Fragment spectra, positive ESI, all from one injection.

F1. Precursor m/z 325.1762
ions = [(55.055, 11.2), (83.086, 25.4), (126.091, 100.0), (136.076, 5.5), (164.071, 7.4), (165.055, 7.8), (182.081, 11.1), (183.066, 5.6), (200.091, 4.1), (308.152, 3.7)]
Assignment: Best ion formula, uncertain: C16H25N2O5+. Estimated probability 0.58. RT = 174 s.
Fragment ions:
55.055 = C4H7+
83.086 = C6H11+
126.091 = C7H12NO+ (C9H13NO4 lost)
136.076 = C8H10NO+ (C8H15NO4 lost)
164.071 = C9H10NO2+ (C7H15NO3 lost)
165.055 = C9H9O3+ (C7H16N2O2 lost)
182.081 = C9H12NO3+ (C7H13NO2 lost)
183.066 = C9H11O4+ (C7H14N2O lost)

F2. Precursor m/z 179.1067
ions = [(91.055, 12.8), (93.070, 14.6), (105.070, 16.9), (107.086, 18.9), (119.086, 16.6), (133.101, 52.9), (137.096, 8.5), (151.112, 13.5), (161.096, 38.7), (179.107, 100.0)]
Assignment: C11H15O2+; most likely C11H14O2 as [M+H]+. No structure assigned. Estimated probability 0.77. RT = 175 s.
Fragment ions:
91.055 = C7H7+ (C4H8O2 lost)
93.070 = C7H9+ (C4H6O2 lost)
105.070 = C8H9+ (C3H6O2 lost)
107.086 = C8H11+ (C3H4O2 lost)
119.086 = C9H11+ (C2H4O2 lost)
133.101 = C10H13+ (CH2O2 lost)
137.096 = C9H13O+ (C2H2O lost)
151.112 = C10H15O+ (CO lost)
161.096 = C11H13O+ (H2O lost)
179.107 = C11H15O2+ (precursor)
Chance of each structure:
Loliolide, CC1(C)CC(O)CC2(C)OC(=O)C=C12 as [M+H-H2O]+, p=19%
4a,7-dimethyl-6,8a-dihydro-5H-chromen-2-one, CC1=CC2OC(=O)C=CC2(C)CC1 as [M+H]+, p=4%
something else, p=77%

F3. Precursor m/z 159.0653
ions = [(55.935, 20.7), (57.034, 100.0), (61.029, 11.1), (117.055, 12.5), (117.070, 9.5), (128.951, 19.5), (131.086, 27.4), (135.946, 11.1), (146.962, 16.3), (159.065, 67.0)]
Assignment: Composition C7H11O4+; not identified further. May be an in-source fragment. Estimated probability 0.94. RT = 175 s.
Fragment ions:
57.034 = C3H5O+ (C4H6O3 lost)
61.029 = C2H5O2+ (C5H6O2 lost)
117.055 = C5H9O3+ (C2H2O lost)
159.065 = C7H11O4+ (precursor)

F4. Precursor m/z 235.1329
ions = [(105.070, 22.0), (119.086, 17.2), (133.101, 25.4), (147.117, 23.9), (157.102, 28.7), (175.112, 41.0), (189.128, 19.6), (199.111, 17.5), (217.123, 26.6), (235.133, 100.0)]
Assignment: Composition C14H19O3+; not identified further. Estimated probability 1.00. RT = 182 s.
Fragment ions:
105.070 = C8H9+ (C6H10O3 lost)
119.086 = C9H11+ (C5H8O3 lost)
133.101 = C10H13+ (C4H6O3 lost)
147.117 = C11H15+ (C3H4O3 lost)
157.102 = C12H13+ (C2H6O3 lost)
175.112 = C12H15O+ (C2H4O2 lost)
189.128 = C13H17O+ (CH2O2 lost)
199.111 = C14H15O+ (2 H2O lost)
217.123 = C14H17O2+ (H2O lost)
235.133 = C14H19O3+ (precursor)

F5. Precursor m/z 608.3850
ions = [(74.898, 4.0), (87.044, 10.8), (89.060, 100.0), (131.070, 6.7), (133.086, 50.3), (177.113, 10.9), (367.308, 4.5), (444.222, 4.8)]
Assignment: [M+NH4]+ of C26H54O14: HO-PEG13-OH, OCCOCCOCCOCCOCCOCCOCCOCCOCCOCCOCCOCCOCCO. Estimated probability 0.97. RT = 183 s.
Fragment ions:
87.044 = C4H7O2+
89.060 = C4H9O2+ (*CCOCCO)
131.070 = C6H11O3+
133.086 = C6H13O3+ (*CCOCCOCCO)
177.113 = C8H17O4+ (*CCOCCOCCOCCO)
Chance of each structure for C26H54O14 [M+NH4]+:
HO-PEG13-OH, OCCOCCOCCOCCOCCOCCOCCOCCOCCOCCOCCOCCOCCO, p=97%
something else, p=3%

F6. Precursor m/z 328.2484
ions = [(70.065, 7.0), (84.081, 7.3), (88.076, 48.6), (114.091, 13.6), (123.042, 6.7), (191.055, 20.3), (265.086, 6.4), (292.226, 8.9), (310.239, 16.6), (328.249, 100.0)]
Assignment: Composition C18H34NO4+; not identified further. Estimated probability 0.94. RT = 184 s.
Fragment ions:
70.065 = C4H8N+
84.081 = C5H10N+
88.076 = C4H10NO+
114.091 = C6H12NO+
328.249 = C18H34NO4+ (precursor)

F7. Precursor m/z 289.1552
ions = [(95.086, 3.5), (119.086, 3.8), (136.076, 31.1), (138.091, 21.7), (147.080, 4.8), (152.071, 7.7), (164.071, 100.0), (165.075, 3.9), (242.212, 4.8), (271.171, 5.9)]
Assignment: Composition C16H21N2O3+; not identified further. Estimated probability 1.00. RT = 185 s.
Fragment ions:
136.076 = C8H10NO+ (C8H11NO2 lost)
138.091 = C8H12NO+ (C8H9NO2 lost)
147.080 = C10H11O+ (C6H10N2O2 lost)
152.071 = C8H10NO2+ (C8H11NO lost)
164.071 = C9H10NO2+ (C7H11NO lost)

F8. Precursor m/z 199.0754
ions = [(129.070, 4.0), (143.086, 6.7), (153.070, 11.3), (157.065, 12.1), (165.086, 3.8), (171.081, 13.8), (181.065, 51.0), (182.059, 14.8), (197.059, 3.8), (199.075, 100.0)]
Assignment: Composition C13H11O2+; not identified further. Estimated probability 1.00. RT = 186 s.
Fragment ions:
129.070 = C10H9+ (C3H2O2 lost)
143.086 = C11H11+ (C2O2 lost)
153.070 = C12H9+ (CH2O2 lost)
157.065 = C11H9O+ (C2H2O lost)
171.081 = C12H11O+ (CO lost)
181.065 = C13H9O+ (H2O lost)
199.075 = C13H11O2+ (precursor)

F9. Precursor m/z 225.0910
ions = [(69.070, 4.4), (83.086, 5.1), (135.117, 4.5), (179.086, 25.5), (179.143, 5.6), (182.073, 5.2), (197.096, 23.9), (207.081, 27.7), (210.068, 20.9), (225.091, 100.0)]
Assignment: Composition C15H13O2+; not identified further. Estimated probability 1.00. RT = 193 s.
Fragment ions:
179.086 = C14H11+ (CH2O2 lost)
182.073 = C13H10O+•
197.096 = C14H13O+ (CO lost)
207.081 = C15H11O+ (H2O lost)
210.068 = C14H10O2+•
225.091 = C15H13O2+ (precursor)

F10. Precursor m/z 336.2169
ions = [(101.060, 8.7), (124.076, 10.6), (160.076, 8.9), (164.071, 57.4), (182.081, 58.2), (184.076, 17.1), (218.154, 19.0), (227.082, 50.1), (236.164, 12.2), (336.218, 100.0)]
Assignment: Composition C19H30NO4+; not identified further. Estimated probability 0.95. RT = 198 s.
Fragment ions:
101.060 = C5H9O2+
124.076 = C7H10NO+
160.076 = C10H10NO+ (C9H20O3 lost)
164.071 = C9H10NO2+ (C10H20O2 lost)
182.081 = C9H12NO3+ (C10H18O lost)
184.076 = C12H10NO+ (C7H20O3 lost)
218.154 = C14H20NO+ (C5H10O3 lost)
236.164 = C14H22NO2+ (C5H8O2 lost)
336.218 = C19H30NO4+ (precursor)

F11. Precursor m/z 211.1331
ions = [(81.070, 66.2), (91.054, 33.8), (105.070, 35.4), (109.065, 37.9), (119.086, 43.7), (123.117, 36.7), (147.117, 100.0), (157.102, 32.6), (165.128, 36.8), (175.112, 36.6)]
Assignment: Composition C12H19O3+; not identified further. Estimated probability 1.00. RT = 200 s.
Fragment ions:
81.070 = C6H9+ (C6H10O3 lost)
91.054 = C7H7+ (C5H12O3 lost)
105.070 = C8H9+ (C4H10O3 lost)
109.065 = C7H9O+ (C5H10O2 lost)
119.086 = C9H11+ (C3H8O3 lost)
123.117 = C9H15+ (C3H4O3 lost)
147.117 = C11H15+ (CH2O2 + H2O lost)
157.102 = C12H13+ (3 H2O lost)
165.128 = C11H17O+ (CH2O2 lost)
175.112 = C12H15O+ (2 H2O lost)

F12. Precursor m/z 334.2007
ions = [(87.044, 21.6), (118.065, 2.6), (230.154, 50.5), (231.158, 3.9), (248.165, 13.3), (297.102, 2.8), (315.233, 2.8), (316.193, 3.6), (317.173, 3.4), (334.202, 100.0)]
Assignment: Composition C19H28NO4+; not identified further. Estimated probability 0.99. RT = 203 s.
Fragment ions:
87.044 = C4H7O2+
118.065 = C8H8N+
230.154 = C15H20NO+ (C4H8O3 lost)
248.165 = C15H22NO2+ (C4H6O2 lost)
334.202 = C19H28NO4+ (precursor)

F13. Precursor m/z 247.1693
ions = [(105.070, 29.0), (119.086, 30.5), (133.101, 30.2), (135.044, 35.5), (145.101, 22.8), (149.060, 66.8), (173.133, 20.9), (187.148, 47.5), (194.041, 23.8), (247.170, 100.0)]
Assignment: Composition C16H23O2+; not identified further. Estimated probability 0.99. RT = 206 s.
Fragment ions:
105.070 = C8H9+ (C8H14O2 lost)
119.086 = C9H11+ (C7H12O2 lost)
133.101 = C10H13+ (C6H10O2 lost)
135.044 = C8H7O2+ (C8H16 lost)
145.101 = C11H13+ (C5H10O2 lost)
149.060 = C9H9O2+ (C7H14 lost)
173.133 = C13H17+ (C3H6O2 lost)
187.148 = C14H19+ (C2H4O2 lost)
247.170 = C16H23O2+ (precursor)

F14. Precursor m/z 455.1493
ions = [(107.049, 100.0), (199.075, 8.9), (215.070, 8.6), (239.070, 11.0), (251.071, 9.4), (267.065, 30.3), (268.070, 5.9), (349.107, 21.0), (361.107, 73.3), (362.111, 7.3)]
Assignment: C28H23O6+; most likely C28H22O6 as [M+H]+. No structure assigned. Estimated probability 0.99. RT = 207 s.
Fragment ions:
107.049 = C7H7O+
199.075 = C13H11O2+
215.070 = C13H11O3+
239.070 = C15H11O3+
251.071 = C16H11O3+
267.065 = C16H11O4+ (C12H12O2 lost)
349.107 = C21H17O5+ (C7H6O lost)
361.107 = C22H17O5+ (C6H6O lost)
Chance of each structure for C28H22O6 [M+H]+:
Ampelopsin F, Oc1ccc(C2c3c(O)cc(O)cc3C3c4c(O)cc(O)cc4C2C3c2ccc(O)cc2)cc1, p=36%
Oc1ccc(CC2=C(c3cc(O)cc(O)c3)C(c3ccc(O)cc3)c3c(O)cc(O)cc32)cc1, p=19%
Pallidol, Oc1ccc(C2c3c(O)cc(O)cc3C3C(c4ccc(O)cc4)c4c(O)cc(O)cc4C23)cc1, p=17%
Ampelopsin D, Oc1ccc(C=C2c3cc(O)cc(O)c3C(c3cc(O)cc(O)c3)C2c2ccc(O)cc2)cc1, p=5%
Oc1ccc(C2c3cc(O)cc(O)c3C3C(c4ccc(O)cc4)c4cc(O)cc(O)c4C23)cc1, p=3%
something else, p=20%

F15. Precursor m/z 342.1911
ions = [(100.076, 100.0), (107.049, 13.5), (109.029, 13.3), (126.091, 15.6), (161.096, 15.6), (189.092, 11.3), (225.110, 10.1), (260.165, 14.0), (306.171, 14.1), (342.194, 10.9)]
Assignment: C17H28NO6+; most likely C17H27NO6 as [M+H]+. No structure assigned. Estimated probability 0.94. RT = 208 s.
Fragment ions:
100.076 = C5H10NO+
107.049 = C7H7O+
109.029 = C6H5O2+
126.091 = C7H12NO+
161.096 = C11H13O+ (C6H15NO5 lost)
260.165 = C16H22NO2+ (CH6O4 lost)
306.171 = C17H24NO4+ (2 H2O lost)
342.194 = C17H28NO6+ (precursor)

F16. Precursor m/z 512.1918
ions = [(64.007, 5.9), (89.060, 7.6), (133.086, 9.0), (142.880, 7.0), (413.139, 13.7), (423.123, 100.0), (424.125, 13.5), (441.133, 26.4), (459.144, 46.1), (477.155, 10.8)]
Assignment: Level 4: C27H30NO9+. RT = 216 s.
Fragment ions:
89.060 = C4H9O2+
133.086 = C6H13O3+
413.139 = C26H21O5+ (CH9NO4 lost)
423.123 = C27H19O5+ (H11NO4 lost)
441.133 = C27H21O6+ (H9NO3 lost)
459.144 = C27H23O7+ (2 H2O + NH3 lost)
477.155 = C27H25O8+ (H2O + NH3 lost)

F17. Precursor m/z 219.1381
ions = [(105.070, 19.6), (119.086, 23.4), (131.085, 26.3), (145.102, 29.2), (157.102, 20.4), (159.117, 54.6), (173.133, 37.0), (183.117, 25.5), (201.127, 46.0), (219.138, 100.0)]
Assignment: Composition C14H19O2+; not identified further. Estimated probability 1.00. RT = 217 s.
Fragment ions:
105.070 = C8H9+ (C6H10O2 lost)
119.086 = C9H11+ (C5H8O2 lost)
131.085 = C10H11+ (C4H8O2 lost)
145.102 = C11H13+ (C3H6O2 lost)
157.102 = C12H13+ (C2H6O2 lost)
159.117 = C12H15+ (C2H4O2 lost)
173.133 = C13H17+ (CH2O2 lost)
183.117 = C14H15+ (2 H2O lost)
201.127 = C14H17O+ (H2O lost)
219.138 = C14H19O2+ (precursor)

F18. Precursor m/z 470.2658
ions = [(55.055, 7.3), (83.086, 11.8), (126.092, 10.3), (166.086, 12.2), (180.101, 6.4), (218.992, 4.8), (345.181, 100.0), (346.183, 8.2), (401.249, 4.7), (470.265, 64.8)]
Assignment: Composition C26H36N3O5+; not identified further. May be an in-source fragment. Estimated probability 0.91. RT = 219 s.
Fragment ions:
55.055 = C4H7+
83.086 = C6H11+
126.092 = C7H12NO+
166.086 = C9H12NO2+
180.101 = C10H14NO2+
345.181 = C19H25N2O4+ (C7H11NO lost)
470.265 = C26H36N3O5+ (precursor)

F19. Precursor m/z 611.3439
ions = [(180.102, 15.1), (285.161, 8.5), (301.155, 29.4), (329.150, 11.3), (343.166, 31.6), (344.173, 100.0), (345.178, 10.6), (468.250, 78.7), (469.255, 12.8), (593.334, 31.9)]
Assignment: C33H47N4O7+; most likely C33H46N4O7 as [M+H]+. No structure assigned. Estimated probability 0.97. RT = 220 s.
Fragment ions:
180.102 = C10H14NO2+
285.161 = C17H21N2O2+
301.155 = C17H21N2O3+
329.150 = C18H21N2O4+
343.166 = C19H23N2O4+
344.173 = C19H24N2O4+•
468.250 = C26H34N3O5+ (C7H13NO2 lost)
593.334 = C33H45N4O6+ (H2O lost)

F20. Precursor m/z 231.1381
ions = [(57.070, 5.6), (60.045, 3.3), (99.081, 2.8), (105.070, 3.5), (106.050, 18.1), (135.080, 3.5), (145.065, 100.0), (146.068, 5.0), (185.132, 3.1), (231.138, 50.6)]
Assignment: Composition C15H19O2+; not identified further. Estimated probability 1.00. RT = 223 s.
Fragment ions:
57.070 = C4H9+ (C11H10O2 lost)
145.065 = C10H9O+ (C5H10O lost)
231.138 = C15H19O2+ (precursor)

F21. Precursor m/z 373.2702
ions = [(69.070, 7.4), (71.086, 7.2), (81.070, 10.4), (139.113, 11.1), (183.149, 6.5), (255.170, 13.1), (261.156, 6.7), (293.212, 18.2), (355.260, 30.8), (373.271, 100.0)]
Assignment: Best ion formula, uncertain: C19H37N2O5+. Estimated probability 0.55. RT = 229 s.
Fragment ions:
69.070 = C5H9+
71.086 = C5H11+
81.070 = C6H9+
139.113 = C9H15O+
183.149 = C10H19N2O+ (C9H18O4 lost)
255.170 = C13H23N2O3+ (C6H14O2 lost)
293.212 = C18H29O3+ (CH8N2O2 lost)
355.260 = C19H35N2O4+ (H2O lost)
373.271 = C19H37N2O5+ (precursor)
Chance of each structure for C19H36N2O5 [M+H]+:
Lipoxamycin, CC(C)CCCC(=O)CCCCCCC(=O)CCN(O)C(=O)C(N)CO, p=19%
2-amino-N-(3,10-dioxohexadecyl)-N,3-dihydroxypropanamide, CCCCCCC(=O)CCCCCCC(=O)CCN(O)C(=O)C(N)CO, p=4%
something else, p=77%

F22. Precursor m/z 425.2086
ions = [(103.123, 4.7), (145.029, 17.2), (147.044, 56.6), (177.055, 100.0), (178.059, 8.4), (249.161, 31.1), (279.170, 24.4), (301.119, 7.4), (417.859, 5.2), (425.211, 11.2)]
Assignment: C24H29N2O5+; most likely C24H28N2O5 as [M+H]+. No structure assigned. Estimated probability 0.98. RT = 230 s.
Fragment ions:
103.123 = C5H15N2+
145.029 = C9H5O2+
147.044 = C9H7O2+
177.055 = C10H9O3+
301.119 = C16H17N2O4+ (C8H12O lost)
425.211 = C24H29N2O5+ (precursor)
Chance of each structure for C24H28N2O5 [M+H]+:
COc1cc(C=CC(=O)NCCCCCNC(=O)C=Cc2ccc(O)cc2)ccc1O (in silico), p=22%
something else, p=78%

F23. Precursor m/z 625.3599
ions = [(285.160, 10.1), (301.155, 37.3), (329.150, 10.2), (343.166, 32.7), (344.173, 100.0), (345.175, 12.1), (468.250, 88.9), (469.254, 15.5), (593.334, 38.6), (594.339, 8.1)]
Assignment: C34H49N4O7+; most likely C34H48N4O7 as [M+H]+. No structure assigned. Estimated probability 0.98. RT = 230 s.
Fragment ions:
285.160 = C17H21N2O2+
301.155 = C17H21N2O3+
329.150 = C18H21N2O4+
343.166 = C19H23N2O4+
344.173 = C19H24N2O4+•
468.250 = C26H34N3O5+ (C8H15NO2 lost)
593.334 = C33H45N4O6+ (CH4O lost)

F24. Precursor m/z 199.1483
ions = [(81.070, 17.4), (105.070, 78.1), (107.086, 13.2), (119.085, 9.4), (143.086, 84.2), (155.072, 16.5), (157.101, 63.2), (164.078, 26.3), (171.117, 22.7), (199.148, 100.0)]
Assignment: Composition C15H19+; not identified further. Estimated probability 1.00. RT = 230 s.
Fragment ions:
81.070 = C6H9+ (C9H10 lost)
105.070 = C8H9+ (C7H10 lost)
107.086 = C8H11+ (C7H8 lost)
119.085 = C9H11+ (C6H8 lost)
143.086 = C11H11+ (C4H8 lost)
157.101 = C12H13+ (C3H6 lost)
171.117 = C13H15+ (C2H4 lost)
199.148 = C15H19+ (precursor)

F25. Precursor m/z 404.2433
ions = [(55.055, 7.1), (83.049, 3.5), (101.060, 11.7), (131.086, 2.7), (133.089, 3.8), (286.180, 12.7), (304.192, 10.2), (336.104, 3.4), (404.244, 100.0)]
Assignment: Level 4: C23H34NO5+. RT = 231 s.
Fragment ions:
55.055 = C4H7+
83.049 = C5H7O+
101.060 = C5H9O2+
131.086 = C10H11+
133.089 = C9H11N+•
286.180 = C18H24NO2+ (C5H10O3 lost)
304.192 = C18H26NO3+ (C5H8O2 lost)
404.244 = C23H34NO5+ (precursor)

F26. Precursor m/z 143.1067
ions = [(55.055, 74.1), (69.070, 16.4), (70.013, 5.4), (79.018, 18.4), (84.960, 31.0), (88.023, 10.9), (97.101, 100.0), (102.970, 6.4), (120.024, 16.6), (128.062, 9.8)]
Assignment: C8H15O2+; most likely C8H14O2 as [M+H]+. No structure assigned. Estimated probability 0.90. RT = 231 s.
Fragment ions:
55.055 = C4H7+ (C4H8O2 lost)
69.070 = C5H9+ (C3H6O2 lost)
97.101 = C7H13+ (CH2O2 lost)
Chance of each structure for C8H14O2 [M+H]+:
CCCC1CCCC(=O)O1, p=22%
gamma-Octanolactone, CCCCC1CCC(=O)O1, p=8%
4,7-dimethyloxepan-2-one, CC1CCC(C)OC(=O)C1, p=3%
something else, p=67%

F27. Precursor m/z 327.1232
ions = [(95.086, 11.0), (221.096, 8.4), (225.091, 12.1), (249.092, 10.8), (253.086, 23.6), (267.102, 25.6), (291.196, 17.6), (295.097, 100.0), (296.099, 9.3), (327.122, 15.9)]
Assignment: Composition C19H19O5+; not identified further. Estimated probability 1.00. RT = 238 s.
Fragment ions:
95.086 = C7H11+
221.096 = C16H13O+ (C3H6O4 lost)
225.091 = C15H13O2+ (C4H6O3 lost)
249.092 = C17H13O2+ (C2H6O3 lost)
253.086 = C16H13O3+ (C3H6O2 lost)
267.102 = C17H15O3+ (C2H4O2 lost)
295.097 = C18H15O4+ (CH4O lost)
327.122 = C19H19O5+ (precursor)

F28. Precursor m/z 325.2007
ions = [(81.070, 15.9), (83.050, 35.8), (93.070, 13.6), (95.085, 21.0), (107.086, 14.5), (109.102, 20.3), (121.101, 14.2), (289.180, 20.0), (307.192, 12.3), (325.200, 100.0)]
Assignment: Composition C18H29O5+; not identified further. Estimated probability 1.00. RT = 243 s.
Fragment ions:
81.070 = C6H9+
83.050 = C5H7O+
93.070 = C7H9+
95.085 = C7H11+
107.086 = C8H11+
109.102 = C8H13+
121.101 = C9H13+
289.180 = C18H25O3+ (2 H2O lost)
325.200 = C18H29O5+ (precursor)

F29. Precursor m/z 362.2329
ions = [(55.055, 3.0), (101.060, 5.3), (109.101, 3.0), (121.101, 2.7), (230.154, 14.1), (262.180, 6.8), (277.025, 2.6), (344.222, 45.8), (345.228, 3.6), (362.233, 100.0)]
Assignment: Best ion formula, uncertain: C21H32NO4+. Estimated probability 0.52. RT = 245 s.
Fragment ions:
55.055 = C4H7+
101.060 = C5H9O2+
109.101 = C8H13+
121.101 = C9H13+
230.154 = C15H20NO+ (C6H12O3 lost)
262.180 = C16H24NO2+ (C5H8O2 lost)
344.222 = C21H30NO3+ (H2O lost)
362.233 = C21H32NO4+ (precursor)

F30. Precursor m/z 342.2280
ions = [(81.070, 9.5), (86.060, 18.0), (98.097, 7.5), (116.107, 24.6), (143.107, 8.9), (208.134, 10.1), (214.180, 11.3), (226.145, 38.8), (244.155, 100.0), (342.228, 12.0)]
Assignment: Best ion formula, uncertain: C18H32NO5+. Estimated probability 0.82. RT = 247 s.
Fragment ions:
81.070 = C6H9+
86.060 = C4H8NO+
98.097 = C6H12N+
116.107 = C6H14NO+
143.107 = C8H15O2+ (C10H17NO3 lost)
208.134 = C12H18NO2+ (C6H14O3 lost)
214.180 = C12H24NO2+ (C6H8O3 lost)
226.145 = C12H20NO3+ (C6H12O2 lost)
244.155 = C12H22NO4+ (C6H10O lost)
342.228 = C18H32NO5+ (precursor)

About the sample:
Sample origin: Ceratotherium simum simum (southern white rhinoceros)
Mass spectrometer: Q Exactive
Preparation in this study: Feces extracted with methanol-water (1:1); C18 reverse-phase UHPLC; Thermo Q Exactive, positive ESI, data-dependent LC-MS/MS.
Extract: methanol-water (1:1)
Material: feces
Sex: female
Latitude and longitude as deposited: 32.88 N, 117.23 W
Setting: zoo
Health: healthy
Method: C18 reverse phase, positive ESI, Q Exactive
Project: SD Zoo - Rhino fecal samples 2019
Repository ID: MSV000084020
